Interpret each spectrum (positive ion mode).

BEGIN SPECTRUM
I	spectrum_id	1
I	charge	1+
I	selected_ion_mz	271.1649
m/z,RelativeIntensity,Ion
84.044,100,C4H6NO+
130.050,89,C5H8NO3+
147.077,28,C5H11N2O3+
55.054,28,C4H7+
129.065,19,C5H9N2O2+
83.060,14,C4H7N2+
125.096,13,C8H13O+
56.050,11,C3H6N+
142.123,9,C8H16NO+
101.071,8,C4H9N2O+
97.101,8,C7H13+
271.167,6,precursor
END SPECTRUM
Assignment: [M+H]+ of FA 8:1 amide of glutamine, C13H22N2O4; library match, given at the level the spectrum supports. Double-bond position and branching are not determined. Elutes at 4.0 min.

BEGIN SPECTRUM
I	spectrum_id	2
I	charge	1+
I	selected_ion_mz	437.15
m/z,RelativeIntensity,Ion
207.091,100,C14H11N2+
235.099,60,C13H16ClN2+
190.066,45,C14H8N+
180.081,43,C13H10N+
152.062,41,C12H8+•
205.076,31,C14H9N2+
178.078,31,C14H10+•
153.070,26,C12H9+
206.083,19,C14H10N2+•
192.067,16,
163.054,12,C13H7+
191.074,9,
203.058,9,C8H12ClN2O2+ (piece *n1c(CCCC)nc(Cl)c1C(=O)O)
140.049,8,C10H6N+
169.064,8,
179.072,6,
177.071,5,
178.065,5,
END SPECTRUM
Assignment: [M+H]+ of Losartan carboxylic acid (C22H21ClN6O2); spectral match. CCCCc1nc(Cl)c(C(=O)O)n1Cc1ccc(-c2ccccc2-c2nn[nH]n2)cc1 Stereochemistry is not determined. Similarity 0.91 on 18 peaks. Elutes at 4.2 min.

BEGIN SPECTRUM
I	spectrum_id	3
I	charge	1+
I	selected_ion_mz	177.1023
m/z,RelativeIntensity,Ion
177.102,100,precursor
80.049,86,C5H6N+ (piece *c1cccnc1)
98.060,28,C5H8NO+ (piece *C1CCC(=O)N1C)
146.060,4,C9H8NO+
END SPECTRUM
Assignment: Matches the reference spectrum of cotinine. Formula C10H12N2O, ion [M+H]+, structure CN1C(=O)CCC1c1cccnc1. Elutes at 4.3 min.

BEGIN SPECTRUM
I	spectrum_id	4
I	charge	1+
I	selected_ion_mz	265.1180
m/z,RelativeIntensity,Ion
130.050,100,C5H8NO3+ (piece *C(CCC(N)=O)C(=O)O)
84.044,88,C4H6NO+
91.054,77,C7H7+ benzyl/tropylium
136.075,16,C8H10NO+ (piece *NC(=O)Cc1ccccc1)
147.077,13,C5H11N2O3+ (piece *NC(CCC(N)=O)C(=O)O)
129.065,12,C5H9N2O2+
83.060,8,C4H7N2+
56.050,7,C3H6N+
65.039,4,C5H5+
END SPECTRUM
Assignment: Neutral formula C13H16N2O4 ([M+H]+); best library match Phenylacetylglutamine, SMILES NC(=O)CCC(NC(=O)Cc1ccccc1)C(=O)O. Elutes at 4.6 min.

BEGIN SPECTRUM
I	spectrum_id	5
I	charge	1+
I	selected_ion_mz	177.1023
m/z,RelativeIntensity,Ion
177.102,100,precursor
80.049,81,C5H6N+ (piece *c1cccnc1)
98.060,24,C5H8NO+ (piece *C1CCC(=O)N1C)
70.065,5,C4H8N+ pyrrolinium (proline/pyrrolidine immonium)
89.039,4,
146.060,4,C9H8NO+
END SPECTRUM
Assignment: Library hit: cotinine; C10H12N2O; [M+H]+; c1ccncc1C1CCC(=O)N1C. Elutes at 4.6 min.

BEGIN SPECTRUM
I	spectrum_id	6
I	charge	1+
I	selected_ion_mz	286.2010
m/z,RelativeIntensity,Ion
85.029,100,C4H5O2+
286.202,40,precursor
227.129,10,C12H19O4+
60.081,7,C3H10N+
55.055,6,C4H7+
105.070,5,
END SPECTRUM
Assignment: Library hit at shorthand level: CAR 8:1 | C15H27NO4 | [M+H]+. The chain is known only by its carbons and double bonds. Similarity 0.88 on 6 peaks. Elutes at 4.6 min.

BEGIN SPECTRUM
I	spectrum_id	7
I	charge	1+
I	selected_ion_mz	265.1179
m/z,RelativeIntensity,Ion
130.050,100,C5H8NO3+ (piece *C(CCC(N)=O)C(=O)O)
84.044,88,C4H6NO+
91.054,75,C7H7+ benzyl/tropylium
136.075,14,C8H10NO+ (piece *NC(=O)Cc1ccccc1)
129.065,13,C5H9N2O2+
147.077,10,C5H11N2O3+ (piece *NC(CCC(N)=O)C(=O)O)
56.050,9,C3H6N+
83.061,7,C4H7N2+
65.039,4,
224.029,4,
END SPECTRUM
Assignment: Neutral formula C13H16N2O4 ([M+H]+); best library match Phenylacetylglutamine, SMILES NC(=O)CCC(NC(=O)Cc1ccccc1)C(=O)O. Elutes at 4.8 min.

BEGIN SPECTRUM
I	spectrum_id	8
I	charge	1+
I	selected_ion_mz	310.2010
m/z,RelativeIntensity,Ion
85.029,100,C4H5O2+
130.050,70,C5H8NO3+
84.044,49,C4H6NO+
91.054,29,C7H7+
310.203,23,precursor
129.065,11,
265.116,10,
79.054,9,C6H7+
251.128,5,C14H19O4+
93.070,5,C7H9+
121.101,4,C9H13+
END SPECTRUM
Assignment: [M+H]+ of CAR 10:3, C17H27NO4 (rule-based lipid annotation). Double-bond position and branching are not determined. Elutes at 4.8 min.

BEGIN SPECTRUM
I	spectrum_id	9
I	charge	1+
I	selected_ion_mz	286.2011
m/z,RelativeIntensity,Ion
85.028,100,C4H5O2+
286.202,49,precursor
227.127,10,
60.081,8,C3H10N+
END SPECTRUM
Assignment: [M+H]+ of CAR 8:1, C15H27NO4 (rule-based lipid annotation). Elutes at 4.9 min.

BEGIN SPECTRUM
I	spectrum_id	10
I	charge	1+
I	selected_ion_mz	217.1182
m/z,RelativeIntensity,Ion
70.065,100,C4H8N+
112.075,59,C6H10NO+
175.107,14,C7H15N2O3+
157.098,10,C7H13N2O2+
84.044,9,
115.087,6,C5H11N2O+
129.103,5,C6H13N2O+
199.106,4,
130.050,4,
171.113,4,C8H15N2O2+
END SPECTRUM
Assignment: Putatively 2,5-Bis(acetylamino)pentanoic acid (C9H16N2O4, [M+H]+): CC(=O)NCCCC(NC(C)=O)C(=O)O. Elutes at 4.9 min.

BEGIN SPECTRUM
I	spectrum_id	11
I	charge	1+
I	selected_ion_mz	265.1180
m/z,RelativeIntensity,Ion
130.050,100,C5H8NO3+ (piece *C(CCC(N)=O)C(=O)O)
84.044,98,C4H6NO+
91.054,79,C7H7+ benzyl/tropylium
136.075,12,C8H10NO+ (piece *NC(=O)Cc1ccccc1)
147.077,12,C5H11N2O3+ (piece *NC(CCC(N)=O)C(=O)O)
129.065,11,C5H9N2O2+
83.060,9,C4H7N2+
56.050,9,C3H6N+
65.039,5,
END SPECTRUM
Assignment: Neutral formula C13H16N2O4 ([M+H]+); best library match Phenylacetylglutamine, SMILES NC(=O)CCC(NC(=O)Cc1ccccc1)C(=O)O. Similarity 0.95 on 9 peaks. Elutes at 5.1 min.

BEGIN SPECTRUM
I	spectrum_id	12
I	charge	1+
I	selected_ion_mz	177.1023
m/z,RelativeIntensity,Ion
80.050,100,C5H6N+ (piece *c1cccnc1)
177.102,94,precursor
98.060,27,C5H8NO+ (piece *C1CCC(=O)N1C)
82.037,5,
136.048,5,
81.034,4,
END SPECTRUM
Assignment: [M+H]+ of cotinine (C10H12N2O); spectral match. C1CC(c2cccnc2)N(C)C1=O. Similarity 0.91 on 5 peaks. Elutes at 5.1 min.

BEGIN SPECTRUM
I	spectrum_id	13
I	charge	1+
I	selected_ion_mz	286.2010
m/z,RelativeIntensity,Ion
85.028,100,C4H5O2+
286.202,47,precursor
227.127,12,
60.081,5,C3H10N+
55.055,4,C4H7+
END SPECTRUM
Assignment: acylcarnitine; CAR 8:1; C15H27NO4; [M+H]+. Elutes at 5.1 min.

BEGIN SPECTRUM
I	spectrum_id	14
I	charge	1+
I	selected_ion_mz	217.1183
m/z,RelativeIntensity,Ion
70.065,100,C4H8N+
112.075,66,C6H10NO+
175.107,11,C7H15N2O3+
157.097,10,C7H13N2O2+
84.044,8,
115.087,7,C5H11N2O+
END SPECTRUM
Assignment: Putatively 2,5-Bis(acetylamino)pentanoic acid (C9H16N2O4, [M+H]+): CC(=O)NCCCC(NC(C)=O)C(=O)O Stereochemistry is not determined. Elutes at 5.5 min.

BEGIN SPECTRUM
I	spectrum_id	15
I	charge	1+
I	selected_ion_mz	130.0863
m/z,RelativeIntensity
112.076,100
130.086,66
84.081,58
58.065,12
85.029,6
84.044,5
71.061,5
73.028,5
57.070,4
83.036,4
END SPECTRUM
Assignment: Unassigned. Elutes at 5.5 min.

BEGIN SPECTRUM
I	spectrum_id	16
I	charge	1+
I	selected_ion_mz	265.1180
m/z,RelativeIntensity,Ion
130.050,100,C5H8NO3+ (piece *C(CCC(N)=O)C(=O)O)
84.044,91,C4H6NO+
91.054,80,C7H7+ benzyl/tropylium
136.075,15,C8H10NO+ (piece *NC(=O)Cc1ccccc1)
147.076,14,C5H11N2O3+ (piece *NC(CCC(N)=O)C(=O)O)
129.067,13,C5H9N2O2+
56.050,7,C3H6N+
83.061,7,C4H7N2+
65.038,6,C5H5+
220.180,4,
END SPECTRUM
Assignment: [M+H]+, C13H16N2O4, NC(=O)CCC(NC(=O)Cc1ccccc1)C(=O)O, Phenylacetylglutamine [level 2] Isomers are not excluded. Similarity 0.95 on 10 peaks. Elutes at 5.6 min.

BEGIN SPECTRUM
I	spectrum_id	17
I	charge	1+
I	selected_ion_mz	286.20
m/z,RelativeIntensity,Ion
85.029,100,C4H5O2+
286.203,54,precursor
227.127,11,
186.890,5,
60.081,5,C3H10N+
96.981,4,
120.038,4,
134.065,4,
END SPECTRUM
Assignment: Fragments are those of a acylcarnitine. Mass fits CAR 8:1, C15H27NO4, as [M+H]+. Elutes at 5.7 min.

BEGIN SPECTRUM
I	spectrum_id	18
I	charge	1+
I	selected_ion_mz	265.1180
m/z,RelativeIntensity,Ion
130.050,100,C5H8NO3+ (piece *C(CCC(N)=O)C(=O)O)
84.044,90,C4H6NO+
91.054,81,C7H7+ benzyl/tropylium
136.075,15,C8H10NO+ (piece *NC(=O)Cc1ccccc1)
147.077,12,C5H11N2O3+ (piece *NC(CCC(N)=O)C(=O)O)
129.065,11,C5H9N2O2+
83.061,7,C4H7N2+
56.050,7,C3H6N+
220.177,6,
101.071,4,C4H9N2O+
END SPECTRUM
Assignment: [M+H]+ of Phenylacetylglutamine (C13H16N2O4); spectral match. c1cccc(CC(=O)NC(CCC(N)=O)C(=O)O)c1. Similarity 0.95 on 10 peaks. Elutes at 5.9 min.

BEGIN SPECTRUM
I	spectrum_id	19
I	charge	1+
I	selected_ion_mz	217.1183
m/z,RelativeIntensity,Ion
70.065,100,C4H8N+
112.076,82,C6H10NO+
84.044,39,
96.044,22,
175.107,17,C7H15N2O3+
130.050,17,C5H8NO3+
157.098,14,C7H13N2O2+
129.102,10,C6H13N2O+
171.113,8,C8H15N2O2+
158.081,7,C7H12NO3+
217.120,6,precursor
199.107,6,C9H15N2O3+
56.050,4,C3H6N+
END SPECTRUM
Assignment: [M+H]+ of C9H16N2O4. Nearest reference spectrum 2,5-Bis(acetylamino)pentanoic acid, CC(=O)NCCCC(NC(C)=O)C(=O)O; the fit is partial, so an isomer is as likely. Elutes at 6.0 min.

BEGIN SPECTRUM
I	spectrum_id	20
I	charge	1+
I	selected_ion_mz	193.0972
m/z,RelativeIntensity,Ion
193.097,100,precursor
80.049,67,C5H6N+
59.050,50,
134.060,21,C8H8NO+
96.045,15,
58.065,7,C3H8N+
152.071,6,
106.065,6,C7H8N+
110.060,6,
86.060,5,C4H8NO+
END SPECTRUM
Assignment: Formula C10H12N2O2, ion [M+H]+. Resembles 3-Hydroxycotinine (OC1CC(c2cccnc2)N(C)C1=O) but not peak for peak; possibly an isomer. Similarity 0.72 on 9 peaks. Elutes at 6.0 min.

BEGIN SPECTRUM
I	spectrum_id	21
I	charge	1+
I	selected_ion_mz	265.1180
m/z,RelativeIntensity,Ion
130.050,100,C5H8NO3+ (piece *C(CCC(N)=O)C(=O)O)
91.054,86,C7H7+ benzyl/tropylium
84.044,84,C4H6NO+
136.076,13,C8H10NO+ (piece *NC(=O)Cc1ccccc1)
147.077,11,C5H11N2O3+ (piece *NC(CCC(N)=O)C(=O)O)
129.065,10,C5H9N2O2+
220.177,7,
83.060,7,C4H7N2+
56.050,6,C3H6N+
END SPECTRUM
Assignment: Level 2: Phenylacetylglutamine | C13H16N2O4 | [M+H]+ | NC(=O)CCC(NC(=O)Cc1ccccc1)C(=O)O Isomers are not excluded. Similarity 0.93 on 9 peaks. Elutes at 6.1 min.

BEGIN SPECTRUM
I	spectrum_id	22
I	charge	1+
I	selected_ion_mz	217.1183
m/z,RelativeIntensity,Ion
70.065,100,C4H8N+
112.076,90,C6H10NO+
84.044,51,
96.044,39,
175.108,27,C7H15N2O3+
130.050,20,
171.113,16,C8H15N2O2+
157.098,15,C7H13N2O2+
129.103,12,C6H13N2O+
176.001,12,
158.081,6,C7H12NO3+
56.050,5,
172.060,5,
84.080,4,C5H10N+
68.050,4,
END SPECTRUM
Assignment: Tentative: 2,5-Bis(acetylamino)pentanoic acid (C9H16N2O4, [M+H]+), CC(=O)NCCCC(NC(C)=O)C(=O)O, or a close isomer. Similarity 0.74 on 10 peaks. Elutes at 6.3 min.

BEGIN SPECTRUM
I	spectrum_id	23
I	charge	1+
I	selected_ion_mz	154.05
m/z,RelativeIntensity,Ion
154.050,100,precursor
108.044,76,C6H6NO+
80.049,46,C5H6N+
136.039,44,C7H6NO2+
95.061,21,
136.075,13,
112.040,13,
126.055,9,
92.050,9,C6H6N+
109.053,8,
136.050,8,
95.024,8,
68.013,6,
53.039,5,C4H5+
76.080,5,
END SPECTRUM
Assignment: Level 3: C7H7NO3 | [M+H]+ | 5-Aminosalicylic acid or isomer | Nc1ccc(O)c(C(=O)O)c1 Alternative with the same formula: 3-Hydroxyanthranilic acid (Nc1c(O)cccc1C(=O)O). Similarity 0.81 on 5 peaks. Elutes at 6.4 min.

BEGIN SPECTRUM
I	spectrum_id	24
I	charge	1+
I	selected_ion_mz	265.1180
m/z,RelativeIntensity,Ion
130.050,100,C5H8NO3+ (piece *C(CCC(N)=O)C(=O)O)
84.044,94,C4H6NO+
91.054,85,C7H7+ benzyl/tropylium
136.075,17,C8H10NO+ (piece *NC(=O)Cc1ccccc1)
147.076,15,C5H11N2O3+ (piece *NC(CCC(N)=O)C(=O)O)
129.065,11,C5H9N2O2+
83.060,10,C4H7N2+
220.177,8,
224.029,8,
56.050,7,C3H6N+
65.039,6,C5H5+
END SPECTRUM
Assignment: C13H16N2O4, seen as [M+H]+. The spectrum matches Phenylacetylglutamine, NC(=O)CCC(NC(=O)Cc1ccccc1)C(=O)O (MSI level 2). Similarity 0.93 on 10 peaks. Elutes at 6.4 min.

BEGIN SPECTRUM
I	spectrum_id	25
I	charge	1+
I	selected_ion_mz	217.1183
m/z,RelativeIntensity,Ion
70.065,100,C4H8N+
112.076,89,C6H10NO+
84.044,59,
96.044,23,
130.050,23,
175.108,21,C7H15N2O3+
129.102,19,C6H13N2O+
157.096,15,C7H13N2O2+
199.110,7,
158.081,6,C7H12NO3+
144.101,6,C7H14NO2+
111.092,5,
115.087,4,C5H11N2O+
171.114,4,C8H15N2O2+
END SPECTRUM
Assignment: Level 3: C9H16N2O4 | [M+H]+ | 2,5-Bis(acetylamino)pentanoic acid or isomer | CC(=O)NCCCC(NC(C)=O)C(=O)O. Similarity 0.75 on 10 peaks. Elutes at 6.6 min.

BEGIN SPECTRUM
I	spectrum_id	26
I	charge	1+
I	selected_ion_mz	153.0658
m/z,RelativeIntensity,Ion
153.066,100,precursor
92.050,54,C6H6N+
126.055,21,
108.044,19,C6H6NO+
80.049,13,C5H6N+
110.060,12,
136.039,10,C7H6NO2+
95.013,5,C5H3O2+
96.044,4,
53.039,4,C4H5+
END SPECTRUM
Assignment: Level 3: C7H8N2O2 | [M+H]+ | Cn1ccc(=O)c(C(=N)O)c1 or isomer. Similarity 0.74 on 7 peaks. Elutes at 6.7 min.

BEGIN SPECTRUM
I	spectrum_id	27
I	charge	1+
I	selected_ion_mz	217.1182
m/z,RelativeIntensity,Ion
112.076,100,C6H10NO+
70.065,98,C4H8N+
84.045,73,
175.108,30,C7H15N2O3+
130.050,23,
157.098,17,C7H13N2O2+
158.081,9,C7H12NO3+
171.113,8,C8H15N2O2+
129.102,8,C6H13N2O+
144.103,8,C7H14NO2+
84.081,6,C5H10N+
83.049,5,
56.050,4,
149.154,4,
END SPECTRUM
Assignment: Tentative: 2,5-Bis(acetylamino)pentanoic acid (C9H16N2O4, [M+H]+), CC(=O)NCCCC(NC(C)=O)C(=O)O, or a close isomer. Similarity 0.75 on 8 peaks. Elutes at 6.8 min.

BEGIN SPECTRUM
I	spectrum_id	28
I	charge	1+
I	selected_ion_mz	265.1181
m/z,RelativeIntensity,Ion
130.050,100,C5H8NO3+ (piece *C(CCC(N)=O)C(=O)O)
84.044,96,C4H6NO+
91.054,78,C7H7+ benzyl/tropylium
136.076,17,C8H10NO+ (piece *NC(=O)Cc1ccccc1)
147.077,12,C5H11N2O3+ (piece *NC(CCC(N)=O)C(=O)O)
129.065,11,C5H9N2O2+
56.050,8,C3H6N+
83.060,7,C4H7N2+
224.028,7,
65.039,5,C5H5+
END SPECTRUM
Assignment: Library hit: Phenylacetylglutamine; C13H16N2O4; [M+H]+; NC(=O)CCC(NC(=O)Cc1ccccc1)C(=O)O. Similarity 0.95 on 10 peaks. Elutes at 6.9 min.

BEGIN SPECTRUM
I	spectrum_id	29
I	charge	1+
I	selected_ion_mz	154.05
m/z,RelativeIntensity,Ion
108.044,100,C6H6NO+
154.050,79,precursor
136.039,72,C7H6NO2+
80.049,53,C5H6N+
95.060,39,
126.055,22,C6H8NO2+
92.050,11,
93.053,6,
112.040,6,
53.039,6,C4H5+
123.012,5,
112.087,5,
136.086,4,
133.892,4,
END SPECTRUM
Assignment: [M+H]+ of C7H7NO3. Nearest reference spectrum 3-Hydroxyanthranilic acid, Nc1c(O)cccc1C(=O)O; the fit is partial, so an isomer is as likely. Alternative with the same formula: 5-Aminosalicylic acid (Nc1ccc(O)c(C(=O)O)c1). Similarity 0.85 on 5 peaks. Elutes at 7.0 min.

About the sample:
Species: Homo sapiens
Acquired on: Q Exactive
Preparation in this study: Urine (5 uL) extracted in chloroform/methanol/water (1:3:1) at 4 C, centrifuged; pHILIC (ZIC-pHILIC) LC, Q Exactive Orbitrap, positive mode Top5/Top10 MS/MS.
Extract: chloroform/methanol/water (1:3:1)
Clinical group: resistant hypertension patients
Smoking: Smoker
Material: urine
Method: pHILIC, Q Exactive, positive mode MS/MS
Study: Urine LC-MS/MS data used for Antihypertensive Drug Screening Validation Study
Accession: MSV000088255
